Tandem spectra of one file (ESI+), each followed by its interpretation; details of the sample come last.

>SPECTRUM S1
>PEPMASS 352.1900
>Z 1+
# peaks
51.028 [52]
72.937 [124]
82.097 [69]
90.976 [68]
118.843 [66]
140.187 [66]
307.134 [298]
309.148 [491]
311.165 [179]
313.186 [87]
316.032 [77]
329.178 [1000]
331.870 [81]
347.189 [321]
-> No annotation. Observed at 494 s.

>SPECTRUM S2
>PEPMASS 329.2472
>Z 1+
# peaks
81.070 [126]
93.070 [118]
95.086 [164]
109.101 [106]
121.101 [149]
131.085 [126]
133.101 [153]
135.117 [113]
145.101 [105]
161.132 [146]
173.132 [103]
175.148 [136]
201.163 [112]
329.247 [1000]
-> Composition C22H33O2+; not identified further. Class: Fatty Acyls. (p = 1.00). Observed at 463 s.
Assigned peaks: 329.247 C22H33O2+ (precursor); 201.163 C15H21+ (C7H12O2 lost); 175.148 C13H19+ (C9H14O2 lost); 173.132 C13H17+ (C9H16O2 lost); 161.132 C12H17+ (C10H16O2 lost); 145.101 C11H13+ (C11H20O2 lost); 135.117 C10H15+ (C12H18O2 lost); 133.101 C10H13+ (C12H20O2 lost); 131.085 C10H11+ (C12H22O2 lost); 121.101 C9H13+; 109.101 C8H13+; 95.086 C7H11+; 93.070 C7H9+; 81.070 C6H9+

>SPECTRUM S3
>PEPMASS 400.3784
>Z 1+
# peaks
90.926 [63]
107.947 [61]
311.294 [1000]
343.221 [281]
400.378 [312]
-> Composition C24H50NO3+; not identified further. (p = 0.98). Observed at 458 s.
Assigned peaks: 400.378 C24H50NO3+ (precursor); 311.294 C20H39O2+ (C4H11NO lost)

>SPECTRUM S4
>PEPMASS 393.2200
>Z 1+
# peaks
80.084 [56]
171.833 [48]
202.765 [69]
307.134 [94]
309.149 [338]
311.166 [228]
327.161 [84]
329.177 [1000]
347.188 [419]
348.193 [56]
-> Unknown. Observed at 496 s.

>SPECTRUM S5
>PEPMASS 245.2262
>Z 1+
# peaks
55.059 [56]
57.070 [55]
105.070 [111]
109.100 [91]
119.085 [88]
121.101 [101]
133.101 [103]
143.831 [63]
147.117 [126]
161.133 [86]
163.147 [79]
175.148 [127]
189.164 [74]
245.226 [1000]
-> Composition C18H29+; not identified further. (p = 1.00). Observed at 476 s.
Assigned peaks: 245.226 C18H29+ (precursor); 189.164 C14H21+ (C4H8 lost); 175.148 C13H19+ (C5H10 lost); 163.147 C12H19+ (C6H10 lost); 161.133 C12H17+ (C6H12 lost); 147.117 C11H15+ (C7H14 lost); 133.101 C10H13+ (C8H16 lost); 121.101 C9H13+ (C9H16 lost); 119.085 C9H11+ (C9H18 lost); 109.100 C8H13+ (C10H16 lost); 105.070 C8H9+ (C10H20 lost); 57.070 C4H9+ (C14H20 lost)

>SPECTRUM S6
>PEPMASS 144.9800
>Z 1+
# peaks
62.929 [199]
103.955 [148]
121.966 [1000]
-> Unknown. Observed at 482 s.

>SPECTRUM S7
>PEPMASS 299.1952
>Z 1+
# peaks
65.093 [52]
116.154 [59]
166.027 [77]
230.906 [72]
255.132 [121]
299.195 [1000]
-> Not annotated. Observed at 462 s.

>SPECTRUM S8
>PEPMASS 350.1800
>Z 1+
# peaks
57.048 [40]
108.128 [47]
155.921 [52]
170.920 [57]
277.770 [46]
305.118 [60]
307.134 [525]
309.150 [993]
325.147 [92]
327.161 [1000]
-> Unknown. Observed at 462 s.

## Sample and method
Organism or sample type: Mus musculus
Mass spectrometer: Q Exactive
Study design: Male C57BL/6N mice were immunized with heat-killed Mycobacterium vaccae or vehicle, then exposed to normal light:dark cycles or chronic disruption of rhythms, followed by acute social defeat or home cage control. Plasma metabolome was profiled by LC-MS/MS on day 64.
Sample: material: blood plasma; setting: normal light:dark cycle; treatment: vehicle (borate-buffered saline); time: day 64; method: C18 reverse phase, positive mode, Q Exactive; social defeat: yes; strain: C57BL/6N; latitude and longitude as deposited: 40.10 N, 107.25 W
Project: ONR Primary - plasma
Tags: GNPS, sleep, metabolomics
Accession: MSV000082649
